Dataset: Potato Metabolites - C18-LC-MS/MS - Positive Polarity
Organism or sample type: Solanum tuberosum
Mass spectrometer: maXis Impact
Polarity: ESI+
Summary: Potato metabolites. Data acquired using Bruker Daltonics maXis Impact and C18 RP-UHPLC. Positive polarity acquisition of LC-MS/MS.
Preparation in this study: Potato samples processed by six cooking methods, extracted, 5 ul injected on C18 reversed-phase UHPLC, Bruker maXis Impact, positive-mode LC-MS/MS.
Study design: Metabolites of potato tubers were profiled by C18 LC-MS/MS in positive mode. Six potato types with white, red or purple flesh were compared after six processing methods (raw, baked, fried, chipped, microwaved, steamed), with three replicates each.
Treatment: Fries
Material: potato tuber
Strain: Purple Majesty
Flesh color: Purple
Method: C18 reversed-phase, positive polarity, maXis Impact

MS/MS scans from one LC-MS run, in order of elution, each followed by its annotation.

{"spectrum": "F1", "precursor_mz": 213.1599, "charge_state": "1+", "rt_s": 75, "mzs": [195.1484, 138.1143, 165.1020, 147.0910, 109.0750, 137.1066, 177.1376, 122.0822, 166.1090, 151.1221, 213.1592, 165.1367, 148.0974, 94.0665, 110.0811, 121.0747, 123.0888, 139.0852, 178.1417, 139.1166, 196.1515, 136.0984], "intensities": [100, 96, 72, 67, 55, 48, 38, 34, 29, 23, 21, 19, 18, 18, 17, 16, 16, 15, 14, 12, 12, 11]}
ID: Likely formula C11H20N2O2 ([M+H]+, ion C11H21N2O2+).
Peak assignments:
m/z 109.0750 C6H9N2+
m/z 136.0984 C8H12N2+•
m/z 137.1066 C8H13N2+
m/z 147.0910 C9H11N2+
m/z 151.1221 C9H15N2+
m/z 165.1020 C9H13N2O+
m/z 166.1090 C9H14N2O+•
m/z 177.1376 C11H17N2+
m/z 195.1484 C11H19N2O+
m/z 213.1592 precursor

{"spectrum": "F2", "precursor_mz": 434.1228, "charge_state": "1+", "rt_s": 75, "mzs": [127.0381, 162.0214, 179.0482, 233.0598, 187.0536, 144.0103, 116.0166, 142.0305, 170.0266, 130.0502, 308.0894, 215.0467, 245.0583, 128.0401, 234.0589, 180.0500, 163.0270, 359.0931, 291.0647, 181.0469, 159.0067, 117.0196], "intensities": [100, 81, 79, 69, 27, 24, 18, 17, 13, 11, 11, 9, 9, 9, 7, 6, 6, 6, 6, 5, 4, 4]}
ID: Likely formula C16H23N3O9S ([M+H]+, ion C16H24N3O9S+). Class: Carboxylic acids and derivatives.
Peak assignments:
m/z 116.0166 C4H6NOS+
m/z 127.0381 C6H7O3+
m/z 130.0502 C5H8NO3+
m/z 144.0103 C5H6NO2S+
m/z 162.0214 C5H8NO3S+
m/z 170.0266 C7H8NO2S+
m/z 234.0589 C12H12NO2S+
m/z 245.0583 C9H13N2O4S+
m/z 291.0647 C10H15N2O6S+
m/z 308.0894 C10H18N3O6S+

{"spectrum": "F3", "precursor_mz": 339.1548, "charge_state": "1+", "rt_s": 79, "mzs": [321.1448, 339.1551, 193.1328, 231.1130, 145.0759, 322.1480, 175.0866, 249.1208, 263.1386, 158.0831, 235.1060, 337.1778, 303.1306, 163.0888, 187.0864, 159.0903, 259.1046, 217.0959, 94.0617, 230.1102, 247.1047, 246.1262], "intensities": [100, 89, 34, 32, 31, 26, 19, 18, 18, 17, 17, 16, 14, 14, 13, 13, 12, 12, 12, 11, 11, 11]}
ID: Ion formula probably C16H23N2O6+.
Possible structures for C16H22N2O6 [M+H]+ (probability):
CN(CC(O)C(O)C(O)C(O)CO)c1ccc2cccc(O)c2n1: 0.14
other: 0.86
Peak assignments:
m/z 145.0759 C9H9N2+
m/z 158.0831 C10H10N2+•
m/z 175.0866 C10H11N2O+
m/z 187.0864 C11H11N2O+
m/z 193.1328 C11H17N2O+
m/z 217.0959 C12H13N2O2+
m/z 231.1130 C13H15N2O2+
m/z 235.1060 C12H15N2O3+
m/z 259.1046 C11H17NO6+•
m/z 263.1386 C14H19N2O3+
m/z 321.1448 C16H21N2O5+
m/z 339.1551 precursor

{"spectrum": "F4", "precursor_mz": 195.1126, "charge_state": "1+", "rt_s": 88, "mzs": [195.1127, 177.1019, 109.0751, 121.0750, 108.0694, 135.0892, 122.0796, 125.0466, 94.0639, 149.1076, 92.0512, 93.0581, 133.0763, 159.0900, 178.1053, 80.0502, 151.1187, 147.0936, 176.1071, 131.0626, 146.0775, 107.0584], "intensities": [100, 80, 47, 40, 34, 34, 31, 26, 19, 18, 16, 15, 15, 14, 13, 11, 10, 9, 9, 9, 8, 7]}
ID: The ion is C10H15N2O2+. This ion alone may not settle the call.
Peak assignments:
m/z 80.0502 C5H6N+
m/z 109.0751 C6H9N2+
m/z 121.0750 C7H9N2+
m/z 125.0466 C6H7NO2+•
m/z 133.0763 C8H9N2+
m/z 149.1076 C9H13N2+
m/z 177.1019 C10H13N2O+
m/z 195.1127 precursor

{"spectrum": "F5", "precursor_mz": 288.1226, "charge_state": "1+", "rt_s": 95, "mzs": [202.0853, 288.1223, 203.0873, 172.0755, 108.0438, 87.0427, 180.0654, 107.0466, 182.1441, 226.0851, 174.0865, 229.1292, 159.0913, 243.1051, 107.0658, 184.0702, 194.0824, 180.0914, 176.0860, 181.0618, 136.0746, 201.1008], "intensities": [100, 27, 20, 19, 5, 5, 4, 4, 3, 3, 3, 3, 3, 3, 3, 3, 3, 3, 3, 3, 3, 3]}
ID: The ion is C16H18NO4+.
Possible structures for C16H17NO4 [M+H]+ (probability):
flexinine, OC1CC2N3CCC2(c2cc4c(cc2C3)OCO4)C2OC12: 0.13
other: 0.87
Peak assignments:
m/z 108.0438 C6H6NO+
m/z 172.0755 C11H10NO+
m/z 180.0654 C9H10NO3+
m/z 202.0853 C12H12NO2+
m/z 288.1223 precursor
